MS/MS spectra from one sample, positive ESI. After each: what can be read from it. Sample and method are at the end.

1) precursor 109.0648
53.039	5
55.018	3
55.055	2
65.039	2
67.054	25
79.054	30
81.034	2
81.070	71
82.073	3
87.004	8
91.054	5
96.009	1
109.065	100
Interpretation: Ion formula C7H9O+; adduct and structure open. Elutes at 5.0 min.
Annotated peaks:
- 109.065 C7H9O+ (precursor)
- 91.054 C7H7+ (loss of H2O)
- 81.070 C6H9+ (loss of CO)
- 79.054 C6H7+ (loss of CH2O)
- 67.054 C5H7+ (loss of C2H2O)
- 53.039 C4H5+ (loss of C3H4O)

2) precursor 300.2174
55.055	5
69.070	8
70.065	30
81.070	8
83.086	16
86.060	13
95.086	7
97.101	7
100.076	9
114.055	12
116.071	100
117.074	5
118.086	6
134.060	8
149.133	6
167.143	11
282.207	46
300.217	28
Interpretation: Ion C16H30NO4+, likely [M+H]+ of C16H29NO4; structure open. Class: Carboxylic acids and derivatives. Elutes at 5.0 min.
Annotated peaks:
- 300.217 C16H30NO4+ (precursor)
- 282.207 C16H28NO3+ (loss of H2O)
- 167.143 C11H19O+
- 149.133 C11H17+
- 134.060 C8H8NO+
- 118.086 C5H12NO2+
- 116.071 C5H10NO2+
- 114.055 C5H8NO2+
- 100.076 C5H10NO+
- 97.101 C7H13+
- 95.086 C7H11+
- 86.060 C4H8NO+
- 83.086 C6H11+
- 81.070 C6H9+
- 70.065 C4H8N+
- 69.070 C5H9+
- 55.055 C4H7+
Candidates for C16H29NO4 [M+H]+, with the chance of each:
- 3-hydroxyundecanoyl proline, CCCCCCCCC(O)CC(=O)N1CCCC1C(=O)O (in silico), p=0.09
- none of these, p=0.91

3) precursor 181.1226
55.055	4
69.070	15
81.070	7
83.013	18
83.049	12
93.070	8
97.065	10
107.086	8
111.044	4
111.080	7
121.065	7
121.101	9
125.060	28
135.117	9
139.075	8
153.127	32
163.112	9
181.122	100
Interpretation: Ion formula C11H17O2+; adduct and structure open. Elutes at 5.0 min.
Annotated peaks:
- 181.122 C11H17O2+ (precursor)
- 163.112 C11H15O+ (loss of H2O)
- 153.127 C10H17O+ (loss of CO)
- 139.075 C8H11O2+ (loss of C3H6)
- 135.117 C10H15+ (loss of CH2O2)
- 125.060 C7H9O2+ (loss of C4H8)
- 121.101 C9H13+ (loss of C2H4O2)
- 121.065 C8H9O+ (loss of C3H8O)
- 111.080 C7H11O+ (loss of C4H6O)
- 111.044 C6H7O2+ (loss of C5H10)
- 107.086 C8H11+ (loss of C3H6O2)
- 97.065 C6H9O+ (loss of C5H8O)
- 93.070 C7H9+ (loss of C4H8O2)
- 83.049 C5H7O+ (loss of C6H10O)
- 83.013 C4H3O2+ (loss of C7H14)
- 81.070 C6H9+
- 69.070 C5H9+
- 55.055 C4H7+

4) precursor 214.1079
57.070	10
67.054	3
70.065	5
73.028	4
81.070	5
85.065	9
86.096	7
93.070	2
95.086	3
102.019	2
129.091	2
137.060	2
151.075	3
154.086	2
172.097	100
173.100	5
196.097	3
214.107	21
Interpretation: Ion formula C10H16NO4+; adduct and structure open. Elutes at 5.0 min.
Annotated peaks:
- 214.107 C10H16NO4+ (precursor)
- 172.097 C8H14NO3+ (loss of C2H2O)
- 86.096 C5H12N+
- 85.065 C5H9O+
- 81.070 C6H9+
- 73.028 C3H5O2+
- 70.065 C4H8N+
- 57.070 C4H9+

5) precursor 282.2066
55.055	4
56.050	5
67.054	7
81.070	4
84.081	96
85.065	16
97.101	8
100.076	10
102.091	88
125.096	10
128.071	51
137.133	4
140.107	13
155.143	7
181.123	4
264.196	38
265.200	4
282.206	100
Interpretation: Ion formula C16H28NO3+; adduct and structure open. Class: Pyrrolidines. Elutes at 5.0 min.
Annotated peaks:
- 282.206 C16H28NO3+ (precursor)
- 264.196 C16H26NO2+ (loss of H2O)
- 155.143 C10H19O+
- 140.107 C8H14NO+
- 137.133 C10H17+
- 128.071 C6H10NO2+
- 125.096 C8H13O+
- 102.091 C5H12NO+
- 100.076 C5H10NO+
- 97.101 C7H13+
- 85.065 C5H9O+
- 84.081 C5H10N+
- 67.054 C5H7+
- 56.050 C3H6N+

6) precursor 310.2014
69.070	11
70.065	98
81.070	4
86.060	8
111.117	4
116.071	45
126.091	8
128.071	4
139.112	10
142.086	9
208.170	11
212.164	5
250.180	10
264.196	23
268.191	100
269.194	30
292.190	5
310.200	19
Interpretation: Ion C17H28NO4+, likely [M+H]+ of C17H27NO4; structure open. Elutes at 5.0 min.
Annotated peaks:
- 310.200 C17H28NO4+ (precursor)
- 268.191 C15H26NO3+ (loss of C2H2O)
- 264.196 C16H26NO2+ (loss of CH2O2)
- 250.180 C15H24NO2+ (loss of C2H4O2)
- 212.164 C12H22NO2+ (loss of C5H6O2)
- 208.170 C13H22NO+
- 142.086 C7H12NO2+
- 139.112 C9H15O+
- 128.071 C6H10NO2+
- 126.091 C7H12NO+
- 116.071 C5H10NO2+
- 111.117 C8H15+
- 86.060 C4H8NO+
- 81.070 C6H9+
- 70.065 C4H8N+
- 69.070 C5H9+

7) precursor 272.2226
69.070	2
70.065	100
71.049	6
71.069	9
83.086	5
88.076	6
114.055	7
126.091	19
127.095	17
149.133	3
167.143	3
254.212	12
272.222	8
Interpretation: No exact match. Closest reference: 3-hydroxyundecanoyl 2-aminopentanoic acid, CCCCCCCCC(O)CC(=O)NC(CCC)C(=O)O ([M+H]+ 302.2326), shifted by -30.0106 (-CH2O). Formula C15H29NO3, [M+H]+. The formula is firmer than the structure. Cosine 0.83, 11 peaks. Elutes at 5.1 min.
Annotated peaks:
- 272.222 C15H30NO3+ (precursor)
- 254.212 C15H28NO2+ (loss of H2O)
- 167.143 C11H19O+
- 149.133 C11H17+
- 114.055 C5H8NO2+
- 88.076 C4H10NO+
- 83.086 C6H11+
- 71.049 C4H7O+
- 70.065 C4H8N+
- 69.070 C5H9+

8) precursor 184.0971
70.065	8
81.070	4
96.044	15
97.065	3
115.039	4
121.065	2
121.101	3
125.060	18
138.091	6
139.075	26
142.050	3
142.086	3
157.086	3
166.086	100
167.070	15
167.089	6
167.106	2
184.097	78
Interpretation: Ion formula C9H14NO3+; adduct and structure open. Elutes at 5.1 min.
Annotated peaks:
- 184.097 C9H14NO3+ (precursor)
- 167.070 C9H11O3+ (loss of NH3)
- 166.086 C9H12NO2+ (loss of H2O)
- 139.075 C8H11O2+ (loss of CH3NO)
- 138.091 C8H12NO+ (loss of CH2O2)
- 125.060 C7H9O2+ (loss of C2H5NO)
- 96.044 C5H6NO+ (loss of C4H8O2)
- 70.065 C4H8N+

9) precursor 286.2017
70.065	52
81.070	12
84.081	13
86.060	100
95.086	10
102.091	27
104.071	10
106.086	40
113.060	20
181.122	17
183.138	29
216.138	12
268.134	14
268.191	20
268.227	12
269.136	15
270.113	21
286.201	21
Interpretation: Ion formula C15H28NO4+; adduct and structure open. Elutes at 5.1 min.
Annotated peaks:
- 286.201 C15H28NO4+ (precursor)
- 268.191 C15H26NO3+ (loss of H2O)
- 216.138 C14H18NO+ (loss of CH10O3)
- 183.138 C11H19O2+
- 181.122 C11H17O2+
- 113.060 C6H9O2+
- 106.086 C4H12NO2+
- 104.071 C4H10NO2+
- 102.091 C5H12NO+
- 95.086 C7H11+
- 86.060 C4H8NO+
- 84.081 C5H10N+
- 81.070 C6H9+
- 70.065 C4H8N+

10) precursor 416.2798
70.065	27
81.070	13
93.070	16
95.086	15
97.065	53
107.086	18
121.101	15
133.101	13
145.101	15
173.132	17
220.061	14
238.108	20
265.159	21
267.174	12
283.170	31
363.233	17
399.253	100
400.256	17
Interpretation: Ion formula C25H38NO4+; adduct and structure open. Elutes at 5.1 min.
Annotated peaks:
- 399.253 C25H35O4+ (loss of NH3)
- 363.233 C25H31O2+ (loss of 2 H2O + NH3)
- 283.170 C19H23O2+
- 267.174 C19H23O+
- 238.108 C12H16NO4+
- 220.061 C11H10NO4+
- 173.132 C13H17+
- 145.101 C11H13+
- 133.101 C10H13+
- 121.101 C9H13+
- 107.086 C8H11+
- 97.065 C6H9O+
- 95.086 C7H11+
- 93.070 C7H9+
- 81.070 C6H9+

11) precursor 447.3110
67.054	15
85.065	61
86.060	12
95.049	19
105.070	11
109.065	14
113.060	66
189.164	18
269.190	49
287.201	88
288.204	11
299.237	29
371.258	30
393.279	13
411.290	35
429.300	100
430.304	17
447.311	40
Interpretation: Ion formula C27H43O5+; adduct and structure open. Class: Steroids and steroid derivatives. Elutes at 5.2 min.
Annotated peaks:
- 447.311 C27H43O5+ (precursor)
- 429.300 C27H41O4+ (loss of H2O)
- 411.290 C27H39O3+ (loss of 2 H2O)
- 393.279 C27H37O2+ (loss of 3 H2O)
- 371.258 C24H35O3+ (loss of C3H8O2)
- 299.237 C21H31O+
- 287.201 C19H27O2+
- 269.190 C19H25O+
- 189.164 C14H21+
- 113.060 C6H9O2+
- 109.065 C7H9O+
- 105.070 C8H9+
- 95.049 C6H7O+
- 85.065 C5H9O+
- 67.054 C5H7+

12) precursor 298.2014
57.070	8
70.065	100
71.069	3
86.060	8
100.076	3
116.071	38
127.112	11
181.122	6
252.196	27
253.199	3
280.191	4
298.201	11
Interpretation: Ion C16H28NO4+, likely [M+H]+ of C16H27NO4; structure open. Class: Carboxylic acids and derivatives. Elutes at 5.2 min.
Annotated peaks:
- 298.201 C16H28NO4+ (precursor)
- 280.191 C16H26NO3+ (loss of H2O)
- 252.196 C15H26NO2+ (loss of CH2O2)
- 181.122 C11H17O2+
- 127.112 C8H15O+
- 116.071 C5H10NO2+
- 86.060 C4H8NO+
- 70.065 C4H8N+
- 57.070 C4H9+

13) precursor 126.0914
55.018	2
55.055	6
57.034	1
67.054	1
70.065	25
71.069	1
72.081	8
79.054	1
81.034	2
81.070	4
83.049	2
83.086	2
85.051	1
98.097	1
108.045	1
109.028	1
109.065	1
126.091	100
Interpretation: Ion formula C7H12NO+; adduct and structure open. Elutes at 5.2 min.
Annotated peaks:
- 126.091 C7H12NO+ (precursor)
- 109.065 C7H9O+ (loss of NH3)
- 98.097 C6H12N+ (loss of CO)
- 83.086 C6H11+ (loss of HNCO)
- 83.049 C5H7O+ (loss of C2H5N)
- 81.070 C6H9+ (loss of CH3NO)
- 81.034 C5H5O+ (loss of C2H7N)
- 72.081 C4H10N+ (loss of C3H2O)
- 70.065 C4H8N+ (loss of C3H4O)
- 57.034 C3H5O+ (loss of C4H7N)
- 55.055 C4H7+ (loss of C3H5NO)
- 55.018 C3H3O+ (loss of C4H9N)

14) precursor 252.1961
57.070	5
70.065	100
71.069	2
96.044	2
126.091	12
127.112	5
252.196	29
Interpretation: Ion formula C15H26NO2+; adduct and structure open. Elutes at 5.2 min.
Annotated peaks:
- 252.196 C15H26NO2+ (precursor)
- 127.112 C8H15O+
- 126.091 C7H12NO+
- 70.065 C4H8N+
- 57.070 C4H9+

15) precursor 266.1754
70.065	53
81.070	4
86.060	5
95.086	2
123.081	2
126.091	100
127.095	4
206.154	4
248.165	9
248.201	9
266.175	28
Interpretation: Ion formula C15H24NO3+; adduct and structure open. Elutes at 5.2 min.
Annotated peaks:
- 266.175 C15H24NO3+ (precursor)
- 248.165 C15H22NO2+ (loss of H2O)
- 126.091 C7H12NO+
- 86.060 C4H8NO+
- 70.065 C4H8N+

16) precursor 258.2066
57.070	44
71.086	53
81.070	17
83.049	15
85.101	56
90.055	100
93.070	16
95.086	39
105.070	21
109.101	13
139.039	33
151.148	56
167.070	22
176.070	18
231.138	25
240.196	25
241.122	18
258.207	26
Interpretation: Ion C14H28NO3+, likely [M+H]+ of C14H27NO3; structure open. Elutes at 5.2 min.
Annotated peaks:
- 258.207 C14H28NO3+ (precursor)
- 240.196 C14H26NO2+ (loss of H2O)
- 151.148 C11H19+
- 109.101 C8H13+
- 105.070 C8H9+
- 95.086 C7H11+
- 93.070 C7H9+
- 90.055 C3H8NO2+
- 85.101 C6H13+
- 83.049 C5H7O+
- 81.070 C6H9+
- 71.086 C5H11+
- 57.070 C4H9+

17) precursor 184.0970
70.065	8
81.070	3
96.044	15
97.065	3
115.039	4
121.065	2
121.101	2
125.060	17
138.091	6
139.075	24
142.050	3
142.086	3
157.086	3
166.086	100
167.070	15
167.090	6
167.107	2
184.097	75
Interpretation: Ion C9H14NO3+, likely [M+H]+ of C9H13NO3; structure open. Elutes at 5.2 min.
Annotated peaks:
- 184.097 C9H14NO3+ (precursor)
- 167.070 C9H11O3+ (loss of NH3)
- 166.086 C9H12NO2+ (loss of H2O)
- 139.075 C8H11O2+ (loss of CH3NO)
- 138.091 C8H12NO+ (loss of CH2O2)
- 125.060 C7H9O2+ (loss of C2H5NO)
- 115.039 C5H7O3+ (loss of C4H7N)
- 96.044 C5H6NO+ (loss of C4H8O2)
- 70.065 C4H8N+
Candidates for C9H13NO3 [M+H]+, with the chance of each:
- 3-Aipta, CC(=O)C1=C(O)C(C(C)C)NC1=O, p=0.16
- none of these, p=0.84

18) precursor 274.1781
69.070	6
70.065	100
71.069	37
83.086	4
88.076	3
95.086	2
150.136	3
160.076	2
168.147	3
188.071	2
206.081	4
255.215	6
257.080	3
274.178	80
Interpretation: Ion formula C15H25NNaO2+; adduct and structure open. This ion alone may not settle the call. Elutes at 5.2 min.
Annotated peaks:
- 274.178 C15H25NNaO2+ (precursor)
- 70.065 C4H8N+
- 69.070 C5H9+

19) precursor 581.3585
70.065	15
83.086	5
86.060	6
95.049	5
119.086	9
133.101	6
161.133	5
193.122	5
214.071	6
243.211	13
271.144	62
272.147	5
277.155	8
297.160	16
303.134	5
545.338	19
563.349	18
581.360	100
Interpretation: Best ion formula, uncertain: C34H49N2O6+. Elutes at 5.3 min.
Annotated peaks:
- 581.360 C34H49N2O6+ (precursor)
- 563.349 C34H47N2O5+ (loss of H2O)
- 545.338 C34H45N2O4+ (loss of 2 H2O)
- 303.134 C16H19N2O4+
- 297.160 C18H21N2O2+
- 277.155 C15H21N2O3+
- 271.144 C16H19N2O2+
- 243.211 C18H27+
- 214.071 C9H12NO5+
- 193.122 C12H17O2+
- 161.133 C12H17+
- 133.101 C10H13+
- 119.086 C9H11+
- 95.049 C6H7O+
- 86.060 C4H8NO+
- 83.086 C6H11+
- 70.065 C4H8N+

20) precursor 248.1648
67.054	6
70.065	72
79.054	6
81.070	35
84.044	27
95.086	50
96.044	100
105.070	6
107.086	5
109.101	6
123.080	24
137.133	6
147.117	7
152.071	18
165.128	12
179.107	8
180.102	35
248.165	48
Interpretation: Ion formula C15H22NO2+; adduct and structure open. Class: Organooxygen compounds. Elutes at 5.3 min.
Annotated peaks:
- 248.165 C15H22NO2+ (precursor)
- 180.102 C10H14NO2+ (loss of C5H8)
- 179.107 C11H15O2+ (loss of C4H7N)
- 165.128 C11H17O+ (loss of C4H5NO)
- 152.071 C8H10NO2+ (loss of C7H12)
- 147.117 C11H15+
- 137.133 C10H17+
- 123.080 C8H11O+
- 109.101 C8H13+
- 107.086 C8H11+
- 105.070 C8H9+
- 96.044 C5H6NO+
- 95.086 C7H11+
- 84.044 C4H6NO+
- 81.070 C6H9+
- 79.054 C6H7+
- 70.065 C4H8N+
- 67.054 C5H7+

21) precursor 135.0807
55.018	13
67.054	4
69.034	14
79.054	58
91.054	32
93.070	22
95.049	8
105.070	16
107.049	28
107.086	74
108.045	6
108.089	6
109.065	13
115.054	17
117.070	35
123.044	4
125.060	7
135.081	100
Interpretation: Ion formula C9H11O+; adduct and structure open. Elutes at 5.3 min.
Annotated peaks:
- 135.081 C9H11O+ (precursor)
- 117.070 C9H9+ (loss of H2O)
- 109.065 C7H9O+ (loss of C2H2)
- 107.086 C8H11+ (loss of CO)
- 107.049 C7H7O+ (loss of C2H4)
- 105.070 C8H9+ (loss of CH2O)
- 95.049 C6H7O+ (loss of C3H4)
- 93.070 C7H9+ (loss of C2H2O)
- 91.054 C7H7+ (loss of C2H4O)
- 79.054 C6H7+ (loss of C3H4O)
- 69.034 C4H5O+ (loss of C5H6)
- 67.054 C5H7+ (loss of C4H4O)
- 55.018 C3H3O+ (loss of C6H8)

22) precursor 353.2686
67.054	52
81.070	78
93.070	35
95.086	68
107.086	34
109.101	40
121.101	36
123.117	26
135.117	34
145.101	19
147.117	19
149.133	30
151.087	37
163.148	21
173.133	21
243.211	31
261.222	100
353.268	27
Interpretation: [M+H]+ of MG 18:3, C21H36O4; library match, given at the level the spectrum supports. Compound class: monoacylglycerol. Elutes at 5.3 min.
Annotated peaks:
- 353.268 C21H37O4+ (precursor)
- 261.222 C18H29O+ (loss of C3H8O3)
- 243.211 C18H27+
- 173.133 C13H17+
- 163.148 C12H19+
- 149.133 C11H17+
- 147.117 C11H15+
- 145.101 C11H13+
- 135.117 C10H15+
- 123.117 C9H15+
- 121.101 C9H13+
- 109.101 C8H13+
- 107.086 C8H11+
- 95.086 C7H11+
- 93.070 C7H9+
- 81.070 C6H9+
- 67.054 C5H7+

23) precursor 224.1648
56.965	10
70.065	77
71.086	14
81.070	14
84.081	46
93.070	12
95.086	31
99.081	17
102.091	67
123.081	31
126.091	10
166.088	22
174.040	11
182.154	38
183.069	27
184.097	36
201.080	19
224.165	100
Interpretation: Ion formula C13H22NO2+; adduct and structure open. Elutes at 5.3 min.
Annotated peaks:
- 224.165 C13H22NO2+ (precursor)
- 182.154 C11H20NO+ (loss of C2H2O)
- 126.091 C7H12NO+ (loss of C6H10O)
- 123.081 C8H11O+
- 102.091 C5H12NO+
- 99.081 C6H11O+
- 95.086 C7H11+
- 93.070 C7H9+
- 84.081 C5H10N+
- 81.070 C6H9+
- 71.086 C5H11+
- 70.065 C4H8N+

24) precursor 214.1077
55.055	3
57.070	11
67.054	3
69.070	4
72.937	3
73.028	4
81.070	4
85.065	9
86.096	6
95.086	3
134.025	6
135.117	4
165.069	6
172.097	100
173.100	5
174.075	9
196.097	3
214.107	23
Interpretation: Ion formula C10H16NO4+; adduct and structure open. Elutes at 5.3 min.
Annotated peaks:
- 214.107 C10H16NO4+ (precursor)
- 172.097 C8H14NO3+ (loss of C2H2O)
- 86.096 C5H12N+
- 85.065 C5H9O+
- 81.070 C6H9+
- 57.070 C4H9+

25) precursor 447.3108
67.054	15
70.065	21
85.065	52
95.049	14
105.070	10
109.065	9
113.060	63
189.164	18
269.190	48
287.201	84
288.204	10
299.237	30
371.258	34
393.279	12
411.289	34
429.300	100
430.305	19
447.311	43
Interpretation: The ion is best explained as C27H43O5+. Elutes at 5.4 min.
Annotated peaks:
- 447.311 C27H43O5+ (precursor)
- 429.300 C27H41O4+ (loss of H2O)
- 411.289 C27H39O3+ (loss of 2 H2O)
- 393.279 C27H37O2+ (loss of 3 H2O)
- 371.258 C24H35O3+ (loss of C3H8O2)
- 299.237 C21H31O+
- 287.201 C19H27O2+
- 269.190 C19H25O+
- 189.164 C14H21+
- 113.060 C6H9O2+
- 109.065 C7H9O+
- 105.070 C8H9+
- 95.049 C6H7O+
- 85.065 C5H9O+
- 67.054 C5H7+

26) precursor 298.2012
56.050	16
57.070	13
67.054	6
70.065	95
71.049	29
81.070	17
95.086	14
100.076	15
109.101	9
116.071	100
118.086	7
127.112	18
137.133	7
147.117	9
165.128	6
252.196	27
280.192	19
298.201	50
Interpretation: Ion C16H28NO4+, likely [M+H]+ of C16H27NO4; structure open. Class: Carboxylic acids and derivatives. Elutes at 5.4 min.
Annotated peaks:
- 298.201 C16H28NO4+ (precursor)
- 280.192 C16H26NO3+ (loss of H2O)
- 252.196 C15H26NO2+ (loss of CH2O2)
- 165.128 C11H17O+
- 147.117 C11H15+
- 137.133 C10H17+
- 127.112 C8H15O+
- 118.086 C5H12NO2+
- 116.071 C5H10NO2+
- 109.101 C8H13+
- 100.076 C5H10NO+
- 95.086 C7H11+
- 81.070 C6H9+
- 71.049 C4H7O+
- 70.065 C4H8N+
- 67.054 C5H7+
- 57.070 C4H9+
- 56.050 C3H6N+

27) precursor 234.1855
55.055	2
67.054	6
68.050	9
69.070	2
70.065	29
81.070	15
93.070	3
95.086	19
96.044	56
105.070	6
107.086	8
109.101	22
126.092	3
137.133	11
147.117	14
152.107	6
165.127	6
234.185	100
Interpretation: Ion formula C15H24NO+; adduct and structure open. Elutes at 5.4 min.
Annotated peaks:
- 234.185 C15H24NO+ (precursor)
- 165.127 C11H17O+ (loss of C4H7N)
- 152.107 C9H14NO+ (loss of C6H10)
- 147.117 C11H15+ (loss of C4H9NO)
- 137.133 C10H17+ (loss of C5H7NO)
- 126.092 C7H12NO+
- 109.101 C8H13+
- 107.086 C8H11+
- 105.070 C8H9+
- 96.044 C5H6NO+
- 95.086 C7H11+
- 93.070 C7H9+
- 81.070 C6H9+
- 70.065 C4H8N+
- 68.050 C4H6N+
- 67.054 C5H7+

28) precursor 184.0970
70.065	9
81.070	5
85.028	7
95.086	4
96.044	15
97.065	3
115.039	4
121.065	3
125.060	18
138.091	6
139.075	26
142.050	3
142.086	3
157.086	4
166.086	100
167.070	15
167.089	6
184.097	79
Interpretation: Ion C9H14NO3+, likely [M+H]+ of C9H13NO3; structure open. Elutes at 5.4 min.
Annotated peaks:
- 184.097 C9H14NO3+ (precursor)
- 167.070 C9H11O3+ (loss of NH3)
- 166.086 C9H12NO2+ (loss of H2O)
- 139.075 C8H11O2+ (loss of CH3NO)
- 138.091 C8H12NO+ (loss of CH2O2)
- 125.060 C7H9O2+ (loss of C2H5NO)
- 115.039 C5H7O3+ (loss of C4H7N)
- 96.044 C5H6NO+ (loss of C4H8O2)
- 85.028 C4H5O2+ (loss of C5H9NO)
- 81.070 C6H9+
- 70.065 C4H8N+
Candidates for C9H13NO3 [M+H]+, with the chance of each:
- 3-Aipta, CC(=O)C1=C(O)C(C(C)C)NC1=O, p=0.16
- none of these, p=0.84

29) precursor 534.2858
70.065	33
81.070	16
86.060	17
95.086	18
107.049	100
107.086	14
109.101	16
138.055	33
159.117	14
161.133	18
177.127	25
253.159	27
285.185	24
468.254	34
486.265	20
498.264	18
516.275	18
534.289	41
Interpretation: Ion formula C32H40NO6+; adduct and structure open. Elutes at 5.5 min.
Annotated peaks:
- 534.289 C32H40NO6+ (precursor)
- 516.275 C32H38NO5+ (loss of H2O)
- 498.264 C32H36NO4+ (loss of 2 H2O)
- 486.265 C31H36NO4+ (loss of CH4O2)
- 468.254 C31H34NO3+ (loss of CH6O3)
- 285.185 C19H25O2+
- 253.159 C18H21O+
- 177.127 C12H17O+
- 161.133 C12H17+
- 159.117 C12H15+
- 138.055 C7H8NO2+
- 109.101 C8H13+
- 107.086 C8H11+
- 107.049 C7H7O+
- 95.086 C7H11+
- 86.060 C4H8NO+
- 81.070 C6H9+
- 70.065 C4H8N+

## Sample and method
Organism listed for the study: Alternaria
MS platform: Q Exactive
Method: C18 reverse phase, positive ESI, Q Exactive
Material: fungal culture extract
Time: 3 weeks
Extract: ethyl acetate
Data set: Chemical and Genetic Fungal Diversity
MassIVE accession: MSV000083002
